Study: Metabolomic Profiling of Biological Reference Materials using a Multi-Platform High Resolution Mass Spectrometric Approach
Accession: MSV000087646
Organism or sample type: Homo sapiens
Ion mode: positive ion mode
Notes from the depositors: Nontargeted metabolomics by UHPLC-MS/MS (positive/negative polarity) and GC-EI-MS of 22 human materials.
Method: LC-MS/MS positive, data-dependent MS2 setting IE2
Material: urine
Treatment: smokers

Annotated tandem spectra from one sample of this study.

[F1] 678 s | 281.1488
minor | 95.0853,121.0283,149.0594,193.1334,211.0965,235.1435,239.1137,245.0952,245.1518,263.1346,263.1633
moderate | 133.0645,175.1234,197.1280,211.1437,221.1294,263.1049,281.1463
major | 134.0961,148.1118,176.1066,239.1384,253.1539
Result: Tentative composition C14H21N2O4+.
Peak assignments: 133.0645 C9H9O+; 134.0961 C9H12N+; 148.1118 C10H14N+; 175.1234 C11H15N2+; 176.1066 C11H14NO+; 193.1334 C11H17N2O+; 197.1280 C10H17N2O2+; 211.0965 C11H15O4+; 211.1437 C11H19N2O2+; 235.1435 C13H19N2O2+; 239.1384 C12H19N2O3+; 253.1539 C13H21N2O3+; 281.1463 precursor

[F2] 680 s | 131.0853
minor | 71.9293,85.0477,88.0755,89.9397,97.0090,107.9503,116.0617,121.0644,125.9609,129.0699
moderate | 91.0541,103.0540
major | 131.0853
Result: Composition C10H11+; not identified further.
Peak assignments: 91.0541 C7H7+; 103.0540 C8H7+; 116.0617 C9H8+•; 131.0853 precursor

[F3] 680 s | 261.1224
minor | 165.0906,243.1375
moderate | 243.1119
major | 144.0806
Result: Composition C14H17N2O3+; not identified further. Likely class: Indoles and derivatives.
Peak assignments: 144.0806 C10H10N+; 165.0906 C10H13O2+; 243.1119 C14H15N2O2+

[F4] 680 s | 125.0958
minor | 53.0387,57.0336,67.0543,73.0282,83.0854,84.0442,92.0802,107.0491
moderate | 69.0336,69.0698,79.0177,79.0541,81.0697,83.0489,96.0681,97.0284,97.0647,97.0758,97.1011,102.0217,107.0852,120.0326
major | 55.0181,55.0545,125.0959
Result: Composition C8H13O+; not identified further. May be an in-source fragment.
Peak assignments: 53.0387 C4H5+; 55.0181 C3H3O+; 55.0545 C4H7+; 57.0336 C3H5O+; 67.0543 C5H7+; 69.0336 C4H5O+; 69.0698 C5H9+; 79.0541 C6H7+; 81.0697 C6H9+; 83.0489 C5H7O+; 83.0854 C6H11+; 97.0647 C6H9O+; 97.1011 C7H13+; 107.0852 C8H11+; 125.0959 precursor

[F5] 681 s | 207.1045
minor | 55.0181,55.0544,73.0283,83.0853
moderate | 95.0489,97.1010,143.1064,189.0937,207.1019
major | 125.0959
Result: Likely formula C9H18O3S ([M+H]+, ion C9H19O3S+).
Possible structures for C9H18O3S [M+H]+ (probability): C[S+]([O-])CCCCCCCC(=O)O (in silico), p=12%; other, p=88%
Peak assignments: 55.0181 C3H3O+; 55.0544 C4H7+; 73.0283 C3H5O2+; 83.0853 C6H11+; 95.0489 C6H7O+; 97.1010 C7H13+; 125.0959 C8H13O+; 143.1064 C8H15O2+; 189.0937 C9H17O2S+

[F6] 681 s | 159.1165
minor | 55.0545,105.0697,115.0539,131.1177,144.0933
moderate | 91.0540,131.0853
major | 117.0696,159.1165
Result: Composition C12H15+; not identified further. May be an in-source fragment.
Peak assignments: 55.0545 C4H7+; 91.0540 C7H7+; 105.0697 C8H9+; 117.0696 C9H9+; 131.0853 C10H11+; 159.1165 precursor

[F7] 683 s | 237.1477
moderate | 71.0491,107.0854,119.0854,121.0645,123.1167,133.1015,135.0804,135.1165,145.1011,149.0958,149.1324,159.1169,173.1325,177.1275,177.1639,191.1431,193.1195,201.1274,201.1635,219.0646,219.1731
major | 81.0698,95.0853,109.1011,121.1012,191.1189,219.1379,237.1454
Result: Not annotated.

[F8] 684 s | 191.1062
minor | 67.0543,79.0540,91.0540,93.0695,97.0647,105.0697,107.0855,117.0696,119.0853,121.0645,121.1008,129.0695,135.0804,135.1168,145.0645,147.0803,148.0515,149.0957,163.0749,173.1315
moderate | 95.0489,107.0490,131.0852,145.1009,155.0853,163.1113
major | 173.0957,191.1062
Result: Composition C12H15O2+; not identified further.
Peak assignments: 67.0543 C5H7+; 79.0540 C6H7+; 91.0540 C7H7+; 93.0695 C7H9+; 95.0489 C6H7O+; 97.0647 C6H9O+; 105.0697 C8H9+; 107.0490 C7H7O+; 107.0855 C8H11+; 117.0696 C9H9+; 119.0853 C9H11+; 121.0645 C8H9O+; 121.1008 C9H13+; 129.0695 C10H9+; 131.0852 C10H11+; 135.0804 C9H11O+; 135.1168 C10H15+; 145.0645 C10H9O+; 145.1009 C11H13+; 147.0803 C10H11O+; 149.0957 C10H13O+; 155.0853 C12H11+; 163.0749 C10H11O2+; 163.1113 C11H15O+; 173.0957 C12H13O+; 191.1062 precursor

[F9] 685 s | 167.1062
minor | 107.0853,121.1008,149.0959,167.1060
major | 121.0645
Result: Composition C10H15O2+; not identified further.
Peak assignments: 107.0853 C8H11+; 121.0645 C8H9O+; 121.1008 C9H13+; 149.0959 C10H13O+; 167.1060 precursor

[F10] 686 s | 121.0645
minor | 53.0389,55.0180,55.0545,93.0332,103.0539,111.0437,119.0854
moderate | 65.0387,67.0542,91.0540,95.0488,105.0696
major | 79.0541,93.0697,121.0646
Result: Composition C8H9O+; not identified further. Likely class: Benzene and substituted derivatives. Possibly an in-source product of F7.
Peak assignments: 53.0389 C4H5+; 55.0180 C3H3O+; 55.0545 C4H7+; 65.0387 C5H5+; 67.0542 C5H7+; 79.0541 C6H7+; 91.0540 C7H7+; 93.0697 C7H9+; 95.0488 C6H7O+; 103.0539 C8H7+; 121.0646 precursor

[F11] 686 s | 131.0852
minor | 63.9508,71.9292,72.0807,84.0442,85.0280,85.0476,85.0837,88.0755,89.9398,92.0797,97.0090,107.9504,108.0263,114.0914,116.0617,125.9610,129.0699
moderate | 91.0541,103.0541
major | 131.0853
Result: Composition C10H11+; not identified further.
Peak assignments: 91.0541 C7H7+; 103.0541 C8H7+; 116.0617 C9H8+•; 131.0853 precursor

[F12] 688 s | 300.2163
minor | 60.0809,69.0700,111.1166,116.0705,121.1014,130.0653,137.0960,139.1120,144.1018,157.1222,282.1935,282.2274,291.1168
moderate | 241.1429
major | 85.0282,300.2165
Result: CAR 9:1, C16H29NO4, [M+H]+; acylcarnitine by its class-specific fragments.
Peak assignments: 60.0809 C3H10N+; 85.0282 C4H5O2+; 111.1166 C8H15+; 116.0705 C5H10NO2+; 130.0653 C9H8N+; 137.0960 C9H13O+; 139.1120 C9H15O+; 144.1018 C7H14NO2+; 241.1429 C13H21O4+; 300.2165 precursor

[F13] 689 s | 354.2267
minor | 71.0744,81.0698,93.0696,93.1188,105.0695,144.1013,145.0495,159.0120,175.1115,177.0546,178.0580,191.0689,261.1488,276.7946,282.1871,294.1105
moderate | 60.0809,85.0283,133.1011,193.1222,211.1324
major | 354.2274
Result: Fragments are those of a acylcarnitine. Mass fits CAR 12:3;O, C19H31NO5, as [M+H]+.
Peak assignments: 60.0809 C3H10N+; 81.0698 C6H9+; 85.0283 C4H5O2+; 93.0696 C7H9+; 105.0695 C8H9+; 133.1011 C10H13+; 144.1013 C7H14NO2+; 145.0495 C6H9O4+; 175.1115 C12H15O+; 177.0546 C10H9O3+; 193.1222 C12H17O2+; 211.1324 C12H19O3+; 261.1488 C16H21O3+; 354.2274 precursor

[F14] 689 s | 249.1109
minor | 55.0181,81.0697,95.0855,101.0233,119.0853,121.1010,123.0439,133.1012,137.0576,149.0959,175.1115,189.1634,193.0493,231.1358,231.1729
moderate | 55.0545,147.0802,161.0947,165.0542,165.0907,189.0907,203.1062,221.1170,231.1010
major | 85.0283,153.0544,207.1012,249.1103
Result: Composition C14H17O4+; not identified further.
Peak assignments: 55.0545 C4H7+; 81.0697 C6H9+; 85.0283 C4H5O2+; 95.0855 C7H11+; 123.0439 C7H7O2+; 133.1012 C10H13+; 147.0802 C10H11O+; 149.0959 C10H13O+; 153.0544 C8H9O3+; 165.0542 C9H9O3+; 165.0907 C10H13O2+; 175.1115 C12H15O+; 189.0907 C12H13O2+; 193.0493 C10H9O4+; 203.1062 C13H15O2+; 207.1012 C12H15O3+; 221.1170 C13H17O3+; 231.1010 C14H15O3+; 249.1103 precursor

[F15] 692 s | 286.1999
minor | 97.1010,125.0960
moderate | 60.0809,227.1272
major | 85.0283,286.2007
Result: Composition C15H28NO4+; not identified further. Likely class: Fatty Acyls.
Peak assignments: 60.0809 C3H10N+; 85.0283 C4H5O2+; 97.1010 C7H13+; 227.1272 C12H19O4+; 286.2007 precursor

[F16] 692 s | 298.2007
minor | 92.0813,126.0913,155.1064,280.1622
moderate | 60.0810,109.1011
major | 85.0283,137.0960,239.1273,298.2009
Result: Fragments are those of a acylcarnitine. Mass fits CAR 9:2, C16H27NO4, as [M+H]+.
Peak assignments: 60.0810 C3H10N+; 85.0283 C4H5O2+; 109.1011 C8H13+; 126.0913 C7H12NO+; 137.0960 C9H13O+; 155.1064 C9H15O2+; 239.1273 C13H19O4+; 298.2009 precursor

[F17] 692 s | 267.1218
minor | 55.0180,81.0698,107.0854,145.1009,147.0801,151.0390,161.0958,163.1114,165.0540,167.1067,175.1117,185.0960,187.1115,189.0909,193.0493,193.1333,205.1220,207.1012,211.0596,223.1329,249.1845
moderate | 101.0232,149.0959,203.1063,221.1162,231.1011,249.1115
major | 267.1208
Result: Tentative composition C14H19O5+.
Peak assignments: 55.0180 C3H3O+; 81.0698 C6H9+; 101.0232 C4H5O3+; 107.0854 C8H11+; 145.1009 C11H13+; 147.0801 C10H11O+; 149.0959 C10H13O+; 161.0958 C11H13O+; 163.1114 C11H15O+; 165.0540 C9H9O3+; 167.1067 C10H15O2+; 185.0960 C13H13O+; 187.1115 C13H15O+; 189.0909 C12H13O2+; 193.0493 C10H9O4+; 203.1063 C13H15O2+; 205.1220 C13H17O2+; 207.1012 C12H15O3+; 211.0596 C10H11O5+; 221.1162 C13H17O3+; 223.1329 C13H19O3+; 231.1011 C14H15O3+; 249.1115 C14H17O4+; 267.1208 precursor

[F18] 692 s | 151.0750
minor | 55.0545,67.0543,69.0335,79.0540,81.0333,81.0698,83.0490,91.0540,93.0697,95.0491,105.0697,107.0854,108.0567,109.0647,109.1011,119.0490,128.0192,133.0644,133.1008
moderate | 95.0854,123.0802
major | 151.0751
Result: Composition C9H11O2+; not identified further.
Peak assignments: 67.0543 C5H7+; 69.0335 C4H5O+; 79.0540 C6H7+; 81.0698 C6H9+; 83.0490 C5H7O+; 91.0540 C7H7+; 93.0697 C7H9+; 95.0491 C6H7O+; 95.0854 C7H11+; 105.0697 C8H9+; 107.0854 C8H11+; 109.0647 C7H9O+; 123.0802 C8H11O+; 151.0751 precursor

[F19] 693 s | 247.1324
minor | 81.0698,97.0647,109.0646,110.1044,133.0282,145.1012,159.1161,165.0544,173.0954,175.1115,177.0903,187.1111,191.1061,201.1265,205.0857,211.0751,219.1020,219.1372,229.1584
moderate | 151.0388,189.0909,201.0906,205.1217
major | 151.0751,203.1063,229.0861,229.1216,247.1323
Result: Composition C15H19O3+; not identified further. Likely class: Benzopyrans.
Peak assignments: 81.0698 C6H9+; 97.0647 C6H9O+; 109.0646 C7H9O+; 133.0282 C8H5O2+; 145.1012 C11H13+; 151.0388 C8H7O3+; 151.0751 C9H11O2+; 159.1161 C12H15+; 165.0544 C9H9O3+; 173.0954 C12H13O+; 175.1115 C12H15O+; 177.0903 C11H13O2+; 187.1111 C13H15O+; 189.0909 C12H13O2+; 191.1061 C12H15O2+; 201.0906 C13H13O2+; 201.1265 C14H17O+; 203.1063 C13H15O2+; 205.1217 C13H17O2+; 219.1020 C13H15O3+; 219.1372 C14H19O2+; 229.1216 C15H17O2+; 247.1323 precursor

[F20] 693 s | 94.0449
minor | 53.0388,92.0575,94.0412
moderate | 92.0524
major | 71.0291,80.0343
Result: Unknown.

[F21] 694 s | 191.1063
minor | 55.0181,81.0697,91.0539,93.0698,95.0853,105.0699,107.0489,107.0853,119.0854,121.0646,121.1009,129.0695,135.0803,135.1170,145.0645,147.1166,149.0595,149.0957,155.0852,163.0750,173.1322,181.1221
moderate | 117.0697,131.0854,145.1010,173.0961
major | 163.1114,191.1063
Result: Composition C12H15O2+; not identified further.
Possible structures (probability): CCC=Cc1oc(O)c2c1CCC=C2 as [M+H]+, p=9%; O=C1CC2CCC(=O)C2CC=CCCO1 as [M+H-H2O]+, p=5%; O=C(O)CCCCCCC1=CC=CC1=O as [M+H-H2O]+ (in silico), p=4%; other, p=82%
Peak assignments: 55.0181 C3H3O+; 81.0697 C6H9+; 91.0539 C7H7+; 93.0698 C7H9+; 95.0853 C7H11+; 105.0699 C8H9+; 107.0489 C7H7O+; 107.0853 C8H11+; 117.0697 C9H9+; 119.0854 C9H11+; 121.0646 C8H9O+; 121.1009 C9H13+; 129.0695 C10H9+; 131.0854 C10H11+; 135.0803 C9H11O+; 135.1170 C10H15+; 145.0645 C10H9O+; 145.1010 C11H13+; 147.1166 C11H15+; 149.0595 C9H9O2+; 149.0957 C10H13O+; 155.0852 C12H11+; 163.0750 C10H11O2+; 163.1114 C11H15O+; 173.0961 C12H13O+; 191.1063 precursor

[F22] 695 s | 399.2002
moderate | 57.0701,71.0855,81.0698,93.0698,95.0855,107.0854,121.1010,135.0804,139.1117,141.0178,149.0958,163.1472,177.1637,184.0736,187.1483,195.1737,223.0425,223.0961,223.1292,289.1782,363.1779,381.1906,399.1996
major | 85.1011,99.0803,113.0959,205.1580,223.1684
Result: Composition C20H31O8+; not identified further.
Peak assignments: 57.0701 C4H9+; 71.0855 C5H11+; 81.0698 C6H9+; 85.1011 C6H13+; 93.0698 C7H9+; 95.0855 C7H11+; 99.0803 C6H11O+; 107.0854 C8H11+; 113.0959 C7H13O+; 121.1010 C9H13+; 135.0804 C9H11O+; 139.1117 C9H15O+; 141.0178 C6H5O4+; 149.0958 C10H13O+; 163.1472 C12H19+; 177.1637 C13H21+; 184.0736 C9H12O4+•; 187.1483 C14H19+; 195.1737 C13H23O+; 205.1580 C14H21O+; 223.0961 C12H15O4+; 223.1684 C14H23O2+; 381.1906 C20H29O7+; 399.1996 precursor
